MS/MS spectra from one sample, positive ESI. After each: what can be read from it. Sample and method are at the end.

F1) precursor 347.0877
120.045/141 = C7H6NO+
148.040/999 = C8H6NO2+
149.042/127
166.050/624 = C8H8NO3+
167.055/41
329.077/42 = C16H13N2O6+
What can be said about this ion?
Ion C16H15N2O7+, likely [M+H]+ of C16H14N2O7; structure open. It comes off at 4.1 min.

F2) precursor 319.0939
199.088/218 = C12H11N2O+
213.068/132
227.082/364 = C13H11N2O2+
241.061/139 = C13H9N2O3+
255.077/837 = C14H11N2O3+
283.072/982 = C15H11N2O4+
284.076/203
301.083/999 = C15H13N2O5+
302.087/182
319.094/200 = C15H15N2O6+ precursor
What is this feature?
Ion C15H15N2O6+, likely [M+H]+ of C15H14N2O6; structure open. It comes off at 4.2 min.

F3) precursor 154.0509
81.076/85
92.049/113 = C6H6N+
92.924/77
95.046/78
108.045/999 = C6H6NO+
109.049/197
127.849/93
135.030/78
136.040/467 = C7H6NO2+
137.047/72
Annotation?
Ion C7H8NO3+, likely [M+H]+ of C7H7NO3; structure open. It comes off at 4.9 min.
Candidates for C7H7NO3 [M+H]+, with the chance of each: 5-Aminosalicylic acid, Nc1ccc(O)c(C(=O)O)c1: 28% | O=C1C=CC(CO)=CC1=NO: 10% | 2-Amino-5-hydroxybenzoic acid, Nc1ccc(O)cc1C(=O)O: 9% | 3-Hydroxyanthranilic acid, Nc1c(O)cccc1C(=O)O: 4% | 3-aminosalicylic acid, Nc1cccc(C(=O)O)c1O: 4% | something else: 45%

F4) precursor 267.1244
147.047/117
149.097/148 = C10H13O+
151.039/100 = C8H7O3+
161.097/106 = C11H13O+
165.055/999 = C9H9O3+
185.100/138
189.091/128 = C12H13O2+
203.108/168 = C13H15O2+
207.104/160
231.101/90 = C14H15O3+
What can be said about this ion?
Composition C14H19O5+; not identified further. It comes off at 4.9 min.

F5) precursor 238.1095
108.046/686 = C6H6NO+
110.062/125 = C6H8NO+
119.085/86 = C9H11+
136.040/999 = C7H6NO2+
154.049/96 = C7H8NO3+
166.025/91
181.049/89 = C9H9O4+
192.105/90
195.060/85
220.099/374 = C12H14NO3+
What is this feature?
Composition C12H16NO4+; not identified further. It comes off at 5.1 min.

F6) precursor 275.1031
122.060/142 = C7H8NO+
173.108/78 = C11H13N2+
186.085/82
189.103/75 = C11H13N2O+
201.102/279 = C12H13N2O+
213.101/112 = C13H13N2O+
229.098/487 = C13H13N2O2+
257.093/999 = C14H13N2O3+
258.096/202
275.103/143 = C14H15N2O4+ precursor
What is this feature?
Ion C14H15N2O4+, likely [M+H]+ of C14H14N2O4; structure open. Class: Pyridines and derivatives. It comes off at 5.4 min.

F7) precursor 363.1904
126.091/77 = C7H12NO+
150.089/334
151.093/82
168.103/81 = C9H14NO2+
178.086/999 = C10H12NO2+
179.087/85
220.097/765 = C12H14NO3+
221.099/99
238.106/271 = C12H16NO4+
255.155/72
Identity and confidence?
Composition C19H27N2O5+; not identified further. It comes off at 5.6 min.

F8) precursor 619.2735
180.102/162 = C10H14NO2+
303.168/76
311.102/380
329.112/999
330.116/245
476.180/143
494.191/485
495.195/138
540.008/148
619.274/400 = C33H39N4O8+ precursor
Which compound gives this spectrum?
Ion C33H39N4O8+, likely [M+H]+ of C33H38N4O8; structure open. Class: Tetrapyrroles and derivatives. It comes off at 5.7 min.

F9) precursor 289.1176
108.081/92 = C7H10N+
135.092/700 = C8H11N2+
136.094/118
215.118/90 = C13H15N2O+
229.095/145 = C13H13N2O2+
243.113/999 = C14H15N2O2+
244.112/131
271.107/870 = C15H15N2O3+
272.108/152
289.117/135 = C15H17N2O4+ precursor
Identity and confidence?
Ion C15H17N2O4+, likely [M+H]+ of C15H16N2O4; structure open. Class: Organooxygen compounds. It comes off at 5.8 min.

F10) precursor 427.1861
265.062/42
347.177/67 = C22H23N2O2+
391.165/999 = C23H23N2O4+
392.168/297
393.172/40
409.175/696 = C23H25N2O5+
410.178/211
411.183/39
427.186/97 = C23H27N2O6+ precursor
Annotation?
Ion C23H27N2O6+, likely [M+H]+ of C23H26N2O6; structure open. Class: Diazanaphthalenes. It comes off at 6.3 min.

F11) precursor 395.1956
107.049/353 = C7H7O+
134.062/77
152.071/109 = C8H10NO2+
201.101/81 = C12H13N2O+
229.134/647 = C14H17N2O+
230.140/110
271.150/162 = C21H19+
272.132/90
289.154/999 = C16H21N2O3+
290.157/201
What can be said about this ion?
Ion C23H27N2O4+, likely [M+H]+ of C23H26N2O4; structure open. It comes off at 6.8 min.

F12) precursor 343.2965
109.101/39
183.174/108 = C12H23O+
240.232/999 = C15H30NO+
241.237/199
What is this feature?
Composition C19H39N2O3+; not identified further. Class: Carboxylic acids and derivatives. It comes off at 7.0 min.

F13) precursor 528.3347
121.099/339
133.098/397
147.116/335 = C11H15+
161.130/581
175.147/434 = C13H19+
215.178/371 = C16H23+
236.094/404
321.255/337
339.271/571 = C21H39OS+
492.312/999 = C28H46NO4S+
Which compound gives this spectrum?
Composition C28H50NO6S+; not identified further. Class: Steroids and steroid derivatives. It comes off at 7.8 min.

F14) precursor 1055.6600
155.070/136 = C8H11O3+
321.260/91
339.271/121 = C24H35O+
492.313/999
493.319/325
494.319/76
510.321/382
511.331/178
526.318/96
528.329/78
What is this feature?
Composition C62H91N2O12+; not identified further. It comes off at 8.3 min.

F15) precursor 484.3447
147.120/429
161.132/397 = C12H17+
187.146/405
192.104/825
215.182/448 = C16H23+
321.261/451 = C24H33+
339.270/999 = C24H35O+
340.271/472
448.322/996 = C30H42NO2+
449.328/580
What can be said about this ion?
Ion C30H46NO4+, likely [M+H]+ of C30H45NO4; structure open. Class: Steroids and steroid derivatives. It comes off at 8.5 min.
Candidates for C30H45NO4 [M+H]+, with the chance of each: CC(CCC(=O)Nc1ccccc1O)C1CCC2C3CCC4CC(O)CCC4(C)C3CC(O)C12C (in silico): 13% | something else: 87%

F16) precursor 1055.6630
339.270/99 = C24H35O+
492.315/999
493.316/348
494.321/68
510.324/417
511.327/138
528.335/358
529.338/133
Identity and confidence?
Composition C62H91N2O12+; not identified further. It comes off at 8.8 min.

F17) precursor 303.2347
105.070/544 = C8H9+
107.087/540 = C8H11+
109.102/450 = C8H13+
121.102/511 = C9H13+
133.103/727 = C10H13+
145.100/490 = C11H13+
147.119/656
159.117/710 = C12H15+
161.131/999 = C12H17+
229.197/467 = C17H25+
Best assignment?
Composition C20H31O2+; not identified further. It comes off at 9.3 min.

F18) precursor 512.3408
109.102/320 = C8H13+
136.040/412 = C7H6NO2+
163.150/328 = C12H19+
177.129/358 = C12H17O+
218.083/282 = C12H12NO3+
236.094/310 = C12H14NO4+
323.275/338 = C24H35+
341.286/366 = C24H37O+
494.330/544 = C31H44NO4+
512.341/999 = C31H46NO5+ precursor
Which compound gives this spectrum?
Ion C31H46NO5+, likely [M+H]+ of C31H45NO5; structure open. Class: Steroids and steroid derivatives. It comes off at 9.9 min.
Candidates for C31H45NO5 [M+H]+, with the chance of each: CC(CCC(=O)Nc1ccc(O)c(C(=O)O)c1)C1CCC2C3CCC4CC(O)CCC4(C)C3CCC12C (in silico): 20% | CC(CCC(=O)Nc1ccc(O)c(C(=O)O)c1)C1CCC2C3C(O)CC4CCCCC4(C)C3CCC12C: 5% | something else: 75%

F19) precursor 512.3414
135.118/280 = C10H15+
149.134/288
154.050/308 = C7H8NO3+
177.128/484 = C12H17O+
189.165/269 = C14H21+
236.094/420 = C12H14NO4+
323.275/452 = C24H35+
341.287/519 = C24H37O+
494.330/999 = C31H44NO4+
495.331/545
What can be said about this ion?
Ion C31H46NO5+, likely [M+H]+ of C31H45NO5; structure open. Class: Steroids and steroid derivatives. It comes off at 10.5 min.
Candidates for C31H45NO5 [M+H]+, with the chance of each: CC(CCC(=O)Nc1ccc(O)c(C(=O)O)c1)C1CCC2C3CCC4CC(O)CCC4(C)C3CCC12C (in silico): 20% | CC(CCC(=O)Nc1ccc(O)c(C(=O)O)c1)C1CCC2C3C(O)CC4CCCCC4(C)C3CCC12C: 5% | something else: 75%

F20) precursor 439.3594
107.087/176 = C8H11+
135.118/260 = C10H15+
149.134/227
161.132/200 = C12H17+
189.164/621 = C14H21+
191.179/439 = C14H23+
203.181/999 = C15H23+
204.182/273
205.198/335
249.184/167 = C16H25O2+
Annotation?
Composition C30H47O2+; not identified further. Class: Prenol lipids. It comes off at 11.5 min.

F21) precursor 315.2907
95.085/334 = C7H11+
107.086/367 = C8H11+
109.100/401 = C8H13+
111.080/379 = C7H11O+
121.101/434 = C9H13+
135.116/999 = C10H15+
149.133/739 = C11H17+
163.149/413 = C12H19+
167.143/271 = C11H19O+
247.244/380 = C18H31+
What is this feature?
Ion C19H39O3+, likely [M+H]+ of C19H38O3; structure open. Class: Fatty Acyls. It comes off at 12.0 min.

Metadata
Species: Homo sapiens
Mass spectrometer: maXis
Study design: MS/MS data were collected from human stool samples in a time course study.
Run details: material: stool; method: maXis instrument, MS/MS
Project: Human Stool Study from Human Stool
